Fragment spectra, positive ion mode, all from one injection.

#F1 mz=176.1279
Major [above 25% of base peak]: [87.044 [C4H7O2+ (loss of C4H11NO)], 97.065 [C6H9O+ (loss of C2H9NO2)], 141.091 [C8H13O2+ (loss of H2O + NH3)]]
Moderate [5-25%]: [81.070 [C6H9+ (loss of C2H9NO3)], 95.085 [C7H11+ (loss of CH7NO3)], 104.070, 106.992, 123.080 [C8H11O+ (loss of 2 H2O + NH3)], 125.002, 128.951, 135.945, 146.961, 148.097]
Minor [below 5%]: [158.081]
Interpretation: Ion C8H18NO3+, likely [M+NH4]+ of C8H14O3; structure open. RT 1.1 min.

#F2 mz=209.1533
Major [above 25% of base peak]: [87.044 [C4H7O2+ (loss of C9H14)], 109.065 [C7H9O+ (loss of C6H12O)], 123.080 [C8H11O+ (loss of C5H10O)], 130.065, 133.101 [C10H13+ (loss of C3H8O2)], 151.112 [C10H15O+ (loss of C3H6O)], 175.097]
Moderate [5-25%]: [59.050 [C3H7O+ (loss of C10H14O)], 71.049 [C4H7O+ (loss of C9H14O)], 89.060, 95.049 [C6H7O+ (loss of C7H14O)], 99.044 [C5H7O2+ (loss of C8H14)], 107.085 [C8H11+ (loss of C5H10O2)], 149.096 [C10H13O+ (loss of C3H8O)]]
Interpretation: Ion C13H21O2+, likely [M+H]+ of C13H20O2; structure open. RT 1.1 min.

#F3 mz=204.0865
Major [above 25% of base peak]: [60.045 [C2H6NO+ (loss of C6H8O4)], 204.087 [C8H14NO5+ (precursor)]]
Moderate [5-25%]: [85.028 [C4H5O2+ (loss of C4H9NO3)], 96.044 [C5H6NO+ (loss of C3H8O4)], 97.028 [C5H5O2+ (loss of C3H9NO3)], 114.055 [C5H8NO2+ (loss of C3H6O3)], 126.055 [C6H8NO2+ (loss of C2H6O3)], 138.055 [C7H8NO2+ (loss of CH6O3)], 168.065 [C8H10NO3+ (loss of 2 H2O)]]
Minor [below 5%]: [68.050 [C4H6N+ (loss of C4H8O5)], 84.044 [C4H6NO+ (loss of C4H8O4)], 99.044 [C5H7O2+ (loss of C3H7NO3)], 110.060 [C6H8NO+ (loss of C2H6O4)], 145.050 [C6H9O4+ (loss of C2H5NO)]]
Interpretation: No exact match. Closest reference: Glucosamine, NC1C(O)OC(CO)C(O)C1O ([M+H-H2O]+ 162.0761), shifted by +42.0106 (+C2H2O). That gives C8H14NO5+. Treat the relationship as a lead only. RT 1.2 min.

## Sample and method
Source given for the study: environmental samples
Mass spectrometer: Q Exactive
Preparation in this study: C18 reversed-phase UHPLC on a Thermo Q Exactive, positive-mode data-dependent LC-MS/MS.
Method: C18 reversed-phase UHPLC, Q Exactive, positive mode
Project: EMP 500 Metabolomics
